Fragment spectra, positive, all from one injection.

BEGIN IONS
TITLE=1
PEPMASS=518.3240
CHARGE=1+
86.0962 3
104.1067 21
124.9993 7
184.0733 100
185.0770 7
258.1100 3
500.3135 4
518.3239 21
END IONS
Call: Lipid: LPC 18:3 (C26H48NO7P, [M+H]+). Double-bond position and branching are not determined. RT = 6.5 min.
Annotated peaks: 104.1067 = C5H14NO+; 124.9993 = C2H6O4P+; 184.0733 = C5H15NO4P+; 500.3135 = C26H47NO6P+ (H2O lost); 518.3239 = C26H49NO7P+ precursor

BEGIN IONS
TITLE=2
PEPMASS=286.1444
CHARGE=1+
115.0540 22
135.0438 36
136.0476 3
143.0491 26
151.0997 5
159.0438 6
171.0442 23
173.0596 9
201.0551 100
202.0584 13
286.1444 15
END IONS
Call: Neutral formula C17H19NO3 ([M+H]+); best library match Piperine, SMILES O=C(C=CC=Cc1ccc2c(c1)OCO2)N1CCCCC1. Class: Alkaloids and derivatives. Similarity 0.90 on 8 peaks. RT = 6.0 min.
Annotated peaks: 115.0540 = C9H7+; 135.0438 = C8H7O2+; 143.0491 = C10H7O+; 159.0438 = C10H7O2+; 171.0442 = C11H7O2+; 173.0596 = C11H9O2+ (piece *C=CC=Cc1ccc2c(c1)OCO2); 201.0551 = C12H9O3+ (piece *C(=O)C=CC=Cc1ccc2c(c1)OCO2); 286.1444 = C17H20NO3+ precursor

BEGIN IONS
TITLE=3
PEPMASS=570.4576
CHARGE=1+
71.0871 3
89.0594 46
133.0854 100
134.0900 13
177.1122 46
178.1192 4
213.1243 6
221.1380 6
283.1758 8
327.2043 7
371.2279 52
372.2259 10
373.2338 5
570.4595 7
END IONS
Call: Ion C29H64NO9+, likely [M+NH4]+ of C29H60O9; structure open. RT = 8.1 min.
Possible structures for C29H60O9 [M+NH4]+ (probability): CCCCCCCCCCCC(C)OCCOCCOCCOCCOCCOCCOCCOCCO (0.26); CCCCCCCCCCCCCOCCOCCOCCOCCOCCOCCOCCOCCO (0.14); CCCCCCCCCCC(CC)OCCOCCOCCOCCOCCOCCOCCOCCO (in silico) (0.04); CCCCCCC(CCCCCC)OCCOCCOCCOCCOCCOCCOCCOCCO (in silico) (0.03); none of these (0.53)
Annotated peaks: 89.0594 = C4H9O2+; 133.0854 = C6H13O3+; 177.1122 = C8H17O4+; 221.1380 = C10H21O5+; 283.1758 = C12H27O7+; 371.2279 = C16H35O9+; 570.4595 = C29H64NO9+ precursor

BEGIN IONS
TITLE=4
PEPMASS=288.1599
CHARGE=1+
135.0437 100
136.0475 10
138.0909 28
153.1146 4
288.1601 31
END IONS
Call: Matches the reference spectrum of Piperanine. Formula C17H21NO3, ion [M+H]+, structure O=C(C=CCCc1ccc2c(c1)OCO2)N1CCCCC1. (Organoheterocyclic compounds > Benzodioxoles). RT = 6.0 min.
Annotated peaks: 135.0437 = C8H7O2+ methylenedioxybenzyl or methoxybenzoyl; 138.0909 = C8H12NO+ (piece *C=CC(=O)N1CCCCC1); 288.1601 = C17H22NO3+ precursor

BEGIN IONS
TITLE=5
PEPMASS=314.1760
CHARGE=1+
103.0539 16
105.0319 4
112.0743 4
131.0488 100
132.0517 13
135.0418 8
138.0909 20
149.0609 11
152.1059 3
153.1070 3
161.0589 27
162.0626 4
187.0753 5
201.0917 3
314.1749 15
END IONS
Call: Composition C19H24NO3+; not identified further. Class: Benzodioxoles. RT = 6.5 min.
Annotated peaks: 103.0539 = C8H7+; 131.0488 = C9H7O+; 138.0909 = C8H12NO+; 161.0589 = C10H9O2+; 187.0753 = C12H11O2+; 314.1749 = C19H24NO3+ precursor

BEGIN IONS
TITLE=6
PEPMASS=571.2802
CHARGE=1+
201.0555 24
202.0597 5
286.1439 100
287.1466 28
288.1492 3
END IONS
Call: Composition C34H39N2O6+; not identified further. Class: Benzodioxoles. RT = 6.1 min.
Annotated peaks: 201.0555 = C12H9O3+; 286.1439 = C17H20NO3+

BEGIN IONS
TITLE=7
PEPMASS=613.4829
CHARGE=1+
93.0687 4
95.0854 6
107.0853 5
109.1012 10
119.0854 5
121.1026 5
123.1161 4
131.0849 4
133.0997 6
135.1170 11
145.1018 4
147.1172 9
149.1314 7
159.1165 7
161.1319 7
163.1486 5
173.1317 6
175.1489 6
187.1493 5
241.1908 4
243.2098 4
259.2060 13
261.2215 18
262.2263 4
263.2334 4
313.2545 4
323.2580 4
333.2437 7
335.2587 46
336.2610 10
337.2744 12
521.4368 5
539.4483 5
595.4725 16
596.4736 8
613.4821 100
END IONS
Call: Ion C39H65O5+, likely [M+H]+ of C39H64O5; structure open. Class: Glycerolipids. RT = 9.6 min.
Annotated peaks: 95.0854 = C7H11+; 107.0853 = C8H11+; 109.1012 = C8H13+; 119.0854 = C9H11+; 123.1161 = C9H15+; 131.0849 = C10H11+; 135.1170 = C10H15+; 145.1018 = C11H13+; 147.1172 = C11H15+; 159.1165 = C12H15+; 161.1319 = C12H17+; 163.1486 = C12H19+; 173.1317 = C13H17+; 175.1489 = C13H19+; 243.2098 = C18H27+; 259.2060 = C18H27O+; 261.2215 = C18H29O+; 323.2580 = C20H35O3+; 335.2587 = C21H35O3+; 337.2744 = C21H37O3+; 521.4368 = C36H57O2+ (C3H8O3 lost); 595.4725 = C39H63O4+ (H2O lost); 613.4821 = C39H65O5+ precursor

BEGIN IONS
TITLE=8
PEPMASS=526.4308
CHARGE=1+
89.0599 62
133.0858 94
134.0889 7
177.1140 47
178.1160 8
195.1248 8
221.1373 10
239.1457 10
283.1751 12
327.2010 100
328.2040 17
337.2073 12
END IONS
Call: Composition C27H60NO8+; not identified further. Class: Organooxygen compounds. RT = 8.1 min.
Annotated peaks: 283.1751 = C12H27O7+; 327.2010 = C14H31O8+

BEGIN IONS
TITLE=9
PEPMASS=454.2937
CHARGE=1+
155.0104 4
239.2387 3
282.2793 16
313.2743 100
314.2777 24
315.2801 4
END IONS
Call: LPE 16:0, C21H44NO7P, [M+H]+; lysophosphatidylethanolamine by its class-specific fragments. The spectrum gives chain length, not branching or attachment site. RT = 7.0 min.
Annotated peaks: 282.2793 = C18H36NO+; 313.2743 = C19H37O3+

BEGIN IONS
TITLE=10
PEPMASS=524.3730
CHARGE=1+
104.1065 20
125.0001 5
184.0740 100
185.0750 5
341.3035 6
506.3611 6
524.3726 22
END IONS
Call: [M+H]+ of LPC 18:0, C26H54NO7P (rule-based lipid annotation). RT = 7.7 min.
Annotated peaks: 104.1065 = C5H14NO+; 125.0001 = C2H6O4P+; 184.0740 = C5H15NO4P+; 341.3035 = C21H41O3+; 506.3611 = C26H53NO6P+ (H2O lost); 524.3726 = C26H55NO7P+ precursor

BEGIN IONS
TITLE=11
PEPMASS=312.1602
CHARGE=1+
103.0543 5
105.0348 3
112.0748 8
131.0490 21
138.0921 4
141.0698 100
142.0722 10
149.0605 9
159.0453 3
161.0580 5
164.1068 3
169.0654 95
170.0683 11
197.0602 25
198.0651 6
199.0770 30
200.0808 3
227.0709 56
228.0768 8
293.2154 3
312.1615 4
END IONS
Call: Composition C19H22NO3+; not identified further. Class: Benzodioxoles. RT = 6.6 min.
Annotated peaks: 103.0543 = C8H7+; 112.0748 = C6H10NO+; 131.0490 = C9H7O+; 141.0698 = C11H9+; 149.0605 = C9H9O2+; 169.0654 = C12H9O+; 197.0602 = C13H9O2+; 227.0709 = C14H11O3+ (C5H11N lost); 312.1615 = C19H22NO3+ precursor

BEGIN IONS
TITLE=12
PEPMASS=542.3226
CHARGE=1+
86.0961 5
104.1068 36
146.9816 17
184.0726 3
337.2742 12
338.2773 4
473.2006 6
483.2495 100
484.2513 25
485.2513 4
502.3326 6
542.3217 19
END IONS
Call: Ion C26H50NNaO7P+, likely [M+Na]+ of C26H50NO7P; structure open. RT = 6.8 min.
Annotated peaks: 86.0961 = C5H12N+; 104.1068 = C5H14NO+; 146.9816 = C2H5NaO4P+; 337.2742 = C21H37O3+; 483.2495 = C23H41NaO7P+ (C3H9N lost)

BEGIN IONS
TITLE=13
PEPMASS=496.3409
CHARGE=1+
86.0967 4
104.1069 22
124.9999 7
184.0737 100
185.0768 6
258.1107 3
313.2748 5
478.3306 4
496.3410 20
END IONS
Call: Fragments are those of a lysophosphatidylcholine. Mass fits LPC 16:0, C24H50NO7P, as [M+H]+. Branching and the place of the chain on the backbone are not determined. RT = 7.0 min.
Annotated peaks: 104.1069 = C5H14NO+; 124.9999 = C2H6O4P+; 184.0737 = C5H15NO4P+; 313.2748 = C19H37O3+; 478.3306 = C24H49NO6P+ (H2O lost); 496.3410 = C24H51NO7P+ precursor

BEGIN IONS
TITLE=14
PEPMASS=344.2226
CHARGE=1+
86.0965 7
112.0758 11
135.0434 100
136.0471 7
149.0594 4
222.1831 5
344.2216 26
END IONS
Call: Piperolein B, C21H29NO3, [M+H]+, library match (level 2). SMILES C(CCCCCC=Cc1ccc2c(c1)OCO2)C(=O)N1CCCCC1 Isomers are not excluded. Compound class: Benzodioxoles. RT = 7.4 min.
Annotated peaks: 86.0965 = C5H12N+ (piece *N1CCCCC1); 112.0758 = C6H10NO+ (piece *C(=O)N1CCCCC1); 135.0434 = C8H7O2+; 149.0594 = C9H9O2+ (piece *C=Cc1ccc2c(c1)OCO2); 344.2216 = C21H30NO3+ precursor

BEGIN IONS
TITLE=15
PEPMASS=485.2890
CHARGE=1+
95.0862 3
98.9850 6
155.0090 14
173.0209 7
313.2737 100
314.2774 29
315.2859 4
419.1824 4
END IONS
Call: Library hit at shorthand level: LPG 16:0 | C22H45O9P | [M+H]+. Belongs to lysophosphatidylglycerol. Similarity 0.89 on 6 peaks. RT = 7.1 min.
Annotated peaks: 173.0209 = C3H10O6P+; 313.2737 = C19H37O3+

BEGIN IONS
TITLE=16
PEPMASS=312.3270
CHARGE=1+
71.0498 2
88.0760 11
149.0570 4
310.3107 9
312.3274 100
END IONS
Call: Composition C20H42NO+; not identified further. RT = 9.4 min.
Possible structures for C20H41NO [M+H]+ (probability): 4-hexadecylmorpholine, CCCCCCCCCCCCCCCCN1CCOCC1 (0.14); none of these (0.86)
Annotated peaks: 71.0498 = C4H7O+; 88.0760 = C4H10NO+; 312.3274 = C20H42NO+ precursor

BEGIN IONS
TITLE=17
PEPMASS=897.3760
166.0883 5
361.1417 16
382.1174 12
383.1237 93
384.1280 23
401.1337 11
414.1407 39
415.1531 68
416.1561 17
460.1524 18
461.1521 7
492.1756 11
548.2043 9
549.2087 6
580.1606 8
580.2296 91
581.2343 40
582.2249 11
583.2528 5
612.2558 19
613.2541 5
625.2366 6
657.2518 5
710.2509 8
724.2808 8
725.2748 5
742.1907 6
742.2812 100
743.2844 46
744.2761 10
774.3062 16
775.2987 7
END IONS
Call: Unknown. RT = 4.9 min

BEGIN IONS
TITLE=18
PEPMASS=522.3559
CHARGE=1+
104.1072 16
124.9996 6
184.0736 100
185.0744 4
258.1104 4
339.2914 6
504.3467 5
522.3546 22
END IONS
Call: [M+H]+ of LPC 18:1, C26H52NO7P (rule-based lipid annotation). RT = 7.2 min.
Annotated peaks: 104.1072 = C5H14NO+; 124.9996 = C2H6O4P+; 184.0736 = C5H15NO4P+; 258.1104 = C8H21NO6P+; 504.3467 = C26H51NO6P+ (H2O lost); 522.3546 = C26H53NO7P+ precursor

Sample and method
Source given for the study: food metagenome
Mass spectrometer: maXis
This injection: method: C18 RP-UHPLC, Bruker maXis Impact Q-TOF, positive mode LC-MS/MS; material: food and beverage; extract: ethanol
Study: Global Foodomics dataset 3500
Tags: food
Accession: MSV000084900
